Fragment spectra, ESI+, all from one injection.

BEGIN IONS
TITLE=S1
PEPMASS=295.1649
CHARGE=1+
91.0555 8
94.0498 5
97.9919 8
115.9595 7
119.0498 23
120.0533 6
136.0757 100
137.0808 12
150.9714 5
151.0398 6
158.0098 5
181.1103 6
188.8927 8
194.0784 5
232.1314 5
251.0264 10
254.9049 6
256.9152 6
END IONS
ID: C15H23N2O4+; most likely C15H22N2O4 as [M+H]+. No structure assigned. tR 2.4 min.

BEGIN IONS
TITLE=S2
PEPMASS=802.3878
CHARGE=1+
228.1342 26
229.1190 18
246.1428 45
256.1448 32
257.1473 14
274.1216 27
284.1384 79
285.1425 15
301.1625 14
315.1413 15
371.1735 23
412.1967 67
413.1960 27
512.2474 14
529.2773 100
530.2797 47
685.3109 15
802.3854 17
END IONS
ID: C40H52N9O9+; most likely C40H51N9O9 as [M+H]+. No structure assigned. tR 5.3 min.
Ranked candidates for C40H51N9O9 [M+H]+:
  CC(C)C(NC(=O)C(CCC(N)=O)NC(=O)C(Cc1c[nH]c2ccccc12)NC(=O)C1CCCN1C(=O)C(Cc1c[nH]c2ccccc12)NC(=O)C(N)CO)C(=O)O (in silico), p=0.18
  none of these, p=0.82

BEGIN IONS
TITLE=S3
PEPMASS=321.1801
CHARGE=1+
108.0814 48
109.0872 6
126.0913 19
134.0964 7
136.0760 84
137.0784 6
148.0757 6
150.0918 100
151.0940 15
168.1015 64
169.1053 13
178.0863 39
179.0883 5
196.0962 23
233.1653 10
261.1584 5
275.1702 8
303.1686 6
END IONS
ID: The ion is C17H25N2O4+. tR 5.1 min.

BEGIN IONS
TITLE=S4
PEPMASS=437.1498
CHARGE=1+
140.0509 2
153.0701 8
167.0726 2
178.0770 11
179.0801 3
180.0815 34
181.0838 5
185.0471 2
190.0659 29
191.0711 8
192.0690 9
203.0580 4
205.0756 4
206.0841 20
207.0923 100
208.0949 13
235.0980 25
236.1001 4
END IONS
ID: Level 2: Losartan carboxylic acid | C22H21ClN6O2 | [M+H]+ | CCCCc1nc(Cl)c(C(=O)O)n1Cc1ccc(-c2ccccc2-c2nn[nH]n2)cc1. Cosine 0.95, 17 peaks. tR 7.1 min.

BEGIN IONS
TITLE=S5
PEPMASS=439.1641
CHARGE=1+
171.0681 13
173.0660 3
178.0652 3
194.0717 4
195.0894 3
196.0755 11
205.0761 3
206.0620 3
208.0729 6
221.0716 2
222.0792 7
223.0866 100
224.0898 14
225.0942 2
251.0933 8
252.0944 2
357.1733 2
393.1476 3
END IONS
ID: C22H24ClN6O2+; most likely C22H23ClN6O2 as [M+H]+. No structure assigned. tR 5.6 min.

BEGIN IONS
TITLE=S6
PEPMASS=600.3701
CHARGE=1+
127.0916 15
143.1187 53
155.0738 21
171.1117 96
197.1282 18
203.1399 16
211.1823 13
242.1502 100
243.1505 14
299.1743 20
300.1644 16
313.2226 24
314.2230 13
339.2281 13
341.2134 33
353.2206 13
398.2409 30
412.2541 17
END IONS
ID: C27H50N7O8+; most likely C27H49N7O8 as [M+H]+. No structure assigned. tR 4.1 min.

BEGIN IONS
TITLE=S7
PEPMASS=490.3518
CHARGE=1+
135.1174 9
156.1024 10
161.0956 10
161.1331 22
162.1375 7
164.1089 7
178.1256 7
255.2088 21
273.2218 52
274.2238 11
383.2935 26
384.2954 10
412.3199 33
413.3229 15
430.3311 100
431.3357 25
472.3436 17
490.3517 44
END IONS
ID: C29H48NO5+; most likely C29H47NO5 as [M+H]+. No structure assigned. tR 6.1 min.
Ranked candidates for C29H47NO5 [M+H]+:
  CC(=O)OC1CC(CO)CNC12OC1CC3C4CCC5CC(O)CCC5(C)C4CCC3(C)C1C2C (in silico), p=0.15
  CC(=O)OC1CCC2(C)C(CCC3C2CCC2(C)C3CC3OC4(NCC(CO)CC4O)C(C)C32)C1 (in silico), p=0.03
  none of these, p=0.82

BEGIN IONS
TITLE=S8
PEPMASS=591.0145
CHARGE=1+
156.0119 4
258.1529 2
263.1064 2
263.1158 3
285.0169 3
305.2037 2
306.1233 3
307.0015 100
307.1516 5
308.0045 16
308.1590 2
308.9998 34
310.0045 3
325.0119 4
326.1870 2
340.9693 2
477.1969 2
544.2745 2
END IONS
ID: The ion is C20H18Cl2N8NaO4S2+. tR 3.7 min.

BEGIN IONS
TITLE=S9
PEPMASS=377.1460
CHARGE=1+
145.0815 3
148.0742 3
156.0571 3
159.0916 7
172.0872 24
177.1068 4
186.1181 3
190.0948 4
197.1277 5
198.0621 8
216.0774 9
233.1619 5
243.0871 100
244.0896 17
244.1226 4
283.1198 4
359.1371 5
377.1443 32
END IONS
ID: Level 3: C17H20N4O6 | [M+H]+ | Riboflavin or isomer | Cc1cc2nc3c(=O)[nH]c(=O)nc-3n(CC(O)C(O)C(O)CO)c2cc1C. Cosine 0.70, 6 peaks. tR 3.3 min.

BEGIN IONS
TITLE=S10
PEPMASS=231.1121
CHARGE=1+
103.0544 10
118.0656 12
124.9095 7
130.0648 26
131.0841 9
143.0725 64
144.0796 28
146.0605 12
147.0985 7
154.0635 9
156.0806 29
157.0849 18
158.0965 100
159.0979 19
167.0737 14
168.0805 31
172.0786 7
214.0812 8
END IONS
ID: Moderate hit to Tetrahydroharman-3-carboxylic acid, c12c([nH]c3ccccc13)C(C)NC(C(=O)O)C2; C13H14N2O2 as [M+H]+. The formula is firmer than the structure. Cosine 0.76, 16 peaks. tR 2.7 min.

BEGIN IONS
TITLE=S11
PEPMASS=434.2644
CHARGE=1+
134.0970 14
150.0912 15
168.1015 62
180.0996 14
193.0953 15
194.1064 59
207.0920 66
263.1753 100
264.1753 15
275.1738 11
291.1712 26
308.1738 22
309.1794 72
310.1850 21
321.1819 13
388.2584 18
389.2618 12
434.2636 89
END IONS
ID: The ion is C23H36N3O5+. tR 5.1 min.

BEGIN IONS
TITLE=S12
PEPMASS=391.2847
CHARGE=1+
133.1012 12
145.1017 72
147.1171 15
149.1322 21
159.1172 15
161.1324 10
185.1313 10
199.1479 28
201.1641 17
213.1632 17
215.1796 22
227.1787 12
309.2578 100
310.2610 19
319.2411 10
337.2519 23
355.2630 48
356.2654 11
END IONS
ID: Neutral formula C24H38O4 ([M+H]+); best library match 12-Ketolithocholic acid, SMILES CC(CCC(=O)O)C1CCC2C3CCC4CC(O)CCC4(C)C3CC(=O)C12C. tR 7.9 min.

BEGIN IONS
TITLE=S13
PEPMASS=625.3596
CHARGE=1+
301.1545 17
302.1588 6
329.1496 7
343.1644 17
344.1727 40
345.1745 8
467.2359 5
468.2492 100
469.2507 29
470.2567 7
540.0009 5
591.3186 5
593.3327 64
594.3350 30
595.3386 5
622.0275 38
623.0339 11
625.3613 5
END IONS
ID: C34H49N4O7+; most likely C34H48N4O7 as [M+H]+. No structure assigned. tR 5.4 min.

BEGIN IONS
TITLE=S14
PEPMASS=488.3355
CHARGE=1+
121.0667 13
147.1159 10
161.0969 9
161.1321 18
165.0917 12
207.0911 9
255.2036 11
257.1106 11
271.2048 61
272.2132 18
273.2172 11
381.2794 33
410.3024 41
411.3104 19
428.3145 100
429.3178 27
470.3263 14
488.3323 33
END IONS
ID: C29H46NO5+; most likely C29H45NO5 as [M+H]+. No structure assigned. tR 6.5 min.

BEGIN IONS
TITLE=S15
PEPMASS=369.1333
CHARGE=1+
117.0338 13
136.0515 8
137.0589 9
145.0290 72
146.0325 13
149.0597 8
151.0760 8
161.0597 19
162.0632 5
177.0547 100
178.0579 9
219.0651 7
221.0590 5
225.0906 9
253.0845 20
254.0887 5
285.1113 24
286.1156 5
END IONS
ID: C21H20O6, seen as [M+H]+. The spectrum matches curcumin, COc1cc(C=CC(=O)CC(=O)C=Cc2ccc(O)c(OC)c2)ccc1O (MSI level 2). The spectrum does not separate it from COc1cc(C=CC(=O)C=C(O)C=Cc2ccc(O)c(OC)c2)ccc1O. tR 7.9 min.

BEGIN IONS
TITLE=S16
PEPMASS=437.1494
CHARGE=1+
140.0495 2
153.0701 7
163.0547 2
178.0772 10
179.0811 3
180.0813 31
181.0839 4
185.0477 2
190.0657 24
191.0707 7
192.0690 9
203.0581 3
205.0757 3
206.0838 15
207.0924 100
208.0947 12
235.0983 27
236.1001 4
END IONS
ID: Neutral formula C22H21ClN6O2 ([M+H]+); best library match Losartan carboxylic acid, SMILES CCCCc1nc(Cl)c(C(=O)O)n1Cc1ccc(-c2ccccc2-c2nn[nH]n2)cc1. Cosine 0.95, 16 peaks. tR 7.1 min.

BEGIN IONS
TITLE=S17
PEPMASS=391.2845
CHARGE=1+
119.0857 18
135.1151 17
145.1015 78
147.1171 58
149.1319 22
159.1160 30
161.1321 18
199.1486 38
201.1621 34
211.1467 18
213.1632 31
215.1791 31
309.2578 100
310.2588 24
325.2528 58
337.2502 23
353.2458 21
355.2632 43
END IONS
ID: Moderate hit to 12-Ketolithocholic acid, C1CC(O)CC2CCC3C(CC(=O)C4(C)C(C(C)CCC(=O)O)CCC34)C12C; C24H38O4 as [M+H]+. The formula is firmer than the structure. tR 8.0 min.

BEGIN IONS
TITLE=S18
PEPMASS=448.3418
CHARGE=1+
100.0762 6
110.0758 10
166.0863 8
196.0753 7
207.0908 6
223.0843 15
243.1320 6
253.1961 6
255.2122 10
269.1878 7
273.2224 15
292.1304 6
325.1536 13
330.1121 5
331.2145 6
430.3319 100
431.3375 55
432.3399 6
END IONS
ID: The ion is C27H46NO4+. Likely class: Steroids and steroid derivatives. tR 5.3 min.

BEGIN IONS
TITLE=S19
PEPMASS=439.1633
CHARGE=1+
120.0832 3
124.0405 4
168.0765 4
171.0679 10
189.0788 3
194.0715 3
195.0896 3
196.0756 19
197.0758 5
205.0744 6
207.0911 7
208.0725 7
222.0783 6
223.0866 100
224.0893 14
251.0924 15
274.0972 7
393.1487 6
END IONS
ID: C22H24ClN6O2+; most likely C22H23ClN6O2 as [M+H]+. No structure assigned. tR 5.6 min.

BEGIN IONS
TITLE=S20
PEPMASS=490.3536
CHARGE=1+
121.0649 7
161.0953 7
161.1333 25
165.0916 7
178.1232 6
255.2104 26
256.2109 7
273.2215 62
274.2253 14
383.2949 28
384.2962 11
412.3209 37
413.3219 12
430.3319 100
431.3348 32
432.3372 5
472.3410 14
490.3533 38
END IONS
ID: C29H48NO5+; most likely C29H47NO5 as [M+H]+. No structure assigned. Likely class: Steroids and steroid derivatives. tR 6.2 min.
Ranked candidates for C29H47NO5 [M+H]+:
  CC(=O)OC1CC(CO)CNC12OC1CC3C4CCC5CC(O)CCC5(C)C4CCC3(C)C1C2C (in silico), p=0.15
  CC(=O)OC1CCC2(C)C(CCC3C2CCC2(C)C3CC3OC4(NCC(CO)CC4O)C(C)C32)C1 (in silico), p=0.03
  none of these, p=0.82

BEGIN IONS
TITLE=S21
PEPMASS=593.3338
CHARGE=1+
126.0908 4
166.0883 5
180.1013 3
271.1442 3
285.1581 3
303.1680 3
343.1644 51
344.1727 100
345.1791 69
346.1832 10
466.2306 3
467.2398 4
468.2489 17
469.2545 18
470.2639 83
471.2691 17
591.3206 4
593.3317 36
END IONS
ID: C33H45N4O6+; most likely C33H44N4O6 as [M+H]+. No structure assigned. tR 5.4 min.
Ranked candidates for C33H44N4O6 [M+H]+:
  Urobilinogen, CCC1=C(C)C(Cc2[nH]c(Cc3[nH]c(CC4NC(=O)C(C)=C4CC)c(C)c3CCC(=O)O)c(CCC(=O)O)c2C)NC1=O, p=0.49
  CCC1=C(C)C(Cc2[nH]c(Cc3[nH]c(CC4NC(=O)C(CC)=C4C)c(C)c3CCC(=O)O)c(CCC(=O)O)c2C)NC1=O, p=0.03
  CCC=C(C)C(Cc1[nH]c(C=C2N=C(CC3NC(=O)C(C)=C3CC)C(C)=C2CCC(=O)O)c(CCC(=O)O)c1C)NC=O, p=0.03
  none of these, p=0.45

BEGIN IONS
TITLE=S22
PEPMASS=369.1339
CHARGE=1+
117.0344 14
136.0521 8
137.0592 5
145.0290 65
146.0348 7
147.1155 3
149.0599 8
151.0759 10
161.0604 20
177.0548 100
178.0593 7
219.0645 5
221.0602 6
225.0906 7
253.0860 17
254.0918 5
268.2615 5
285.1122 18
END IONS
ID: [M+H]+, C21H20O6, COc1cc(C=CC(=O)CC(=O)C=Cc2ccc(O)c(OC)c2)ccc1O, curcumin [level 2] Ambiguous: COc1cc(C=CC(=O)C=C(O)C=Cc2ccc(O)c(OC)c2)ccc1O fits too. tR 8.0 min.

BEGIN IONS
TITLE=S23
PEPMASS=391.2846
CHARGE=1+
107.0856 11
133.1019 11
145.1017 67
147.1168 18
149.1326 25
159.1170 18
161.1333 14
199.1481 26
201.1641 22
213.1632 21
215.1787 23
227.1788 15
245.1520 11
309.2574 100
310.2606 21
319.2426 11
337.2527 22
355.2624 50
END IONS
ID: 12-Ketolithocholic acid, C24H38O4, [M+H]+, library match (level 2). SMILES CC(CCC(=O)O)C1CCC2C3CCC4CC(O)CCC4(C)C3CC(=O)C12C. tR 7.9 min.

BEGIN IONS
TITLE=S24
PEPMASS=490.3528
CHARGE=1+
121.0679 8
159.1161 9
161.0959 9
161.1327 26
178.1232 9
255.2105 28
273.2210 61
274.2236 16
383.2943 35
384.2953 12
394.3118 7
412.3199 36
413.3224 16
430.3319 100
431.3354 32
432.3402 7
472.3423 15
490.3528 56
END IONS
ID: The ion is C29H48NO5+. tR 6.2 min.

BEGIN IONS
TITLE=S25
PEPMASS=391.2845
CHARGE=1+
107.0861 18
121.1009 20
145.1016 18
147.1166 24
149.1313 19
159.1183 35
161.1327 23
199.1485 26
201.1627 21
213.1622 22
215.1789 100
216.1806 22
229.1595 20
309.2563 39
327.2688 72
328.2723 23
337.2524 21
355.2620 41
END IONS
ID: Neutral formula C24H38O4 ([M+H]+); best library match 12-Ketolithocholic acid, SMILES CC(CCC(=O)O)C1CCC2C3CCC4CC(O)CCC4(C)C3CC(=O)C12C. tR 7.4 min.

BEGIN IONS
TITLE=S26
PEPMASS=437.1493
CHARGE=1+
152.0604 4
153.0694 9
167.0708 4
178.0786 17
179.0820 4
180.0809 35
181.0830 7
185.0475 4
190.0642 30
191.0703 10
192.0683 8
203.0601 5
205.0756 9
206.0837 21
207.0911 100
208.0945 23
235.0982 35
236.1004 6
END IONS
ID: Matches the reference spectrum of Losartan carboxylic acid. Formula C22H21ClN6O2, ion [M+H]+, structure CCCCc1nc(Cl)c(C(=O)O)n1Cc1ccc(-c2ccccc2-c2nn[nH]n2)cc1. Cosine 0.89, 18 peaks. tR 7.0 min.

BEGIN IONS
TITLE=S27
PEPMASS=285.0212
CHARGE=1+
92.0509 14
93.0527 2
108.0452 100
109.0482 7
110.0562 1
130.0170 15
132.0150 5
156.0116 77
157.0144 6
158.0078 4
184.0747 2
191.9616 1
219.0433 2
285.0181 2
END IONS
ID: Putatively Sulfachloropyridazine (C10H9ClN4O2S, [M+H]+): Nc1ccc(S(=O)(=O)Nc2ccc(Cl)nn2)cc1. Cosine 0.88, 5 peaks. tR 3.6 min.

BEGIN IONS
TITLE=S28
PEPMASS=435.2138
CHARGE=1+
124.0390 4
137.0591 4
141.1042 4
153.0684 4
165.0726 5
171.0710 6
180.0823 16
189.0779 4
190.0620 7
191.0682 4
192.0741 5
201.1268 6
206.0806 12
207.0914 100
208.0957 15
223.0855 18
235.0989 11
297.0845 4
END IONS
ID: Best ion formula, uncertain: C23H27N6O3+. tR 5.7 min.

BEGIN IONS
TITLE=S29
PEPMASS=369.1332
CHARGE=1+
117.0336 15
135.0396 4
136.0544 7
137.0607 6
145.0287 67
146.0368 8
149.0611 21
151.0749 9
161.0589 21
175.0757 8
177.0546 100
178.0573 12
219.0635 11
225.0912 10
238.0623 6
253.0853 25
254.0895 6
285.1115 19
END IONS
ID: Putatively curcumin (C21H20O6, [M+H]+): COc1cc(C=CC(=O)CC(=O)C=Cc2ccc(O)c(OC)c2)ccc1O. tR 7.9 min.

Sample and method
Organism or sample type: Homo sapiens
Instrument: maXis
Study design: MS/MS data were collected from human stool samples in a time course study.
Material: stool
Method: maXis instrument, MS/MS
Title: Human Stool Study from Human Stool
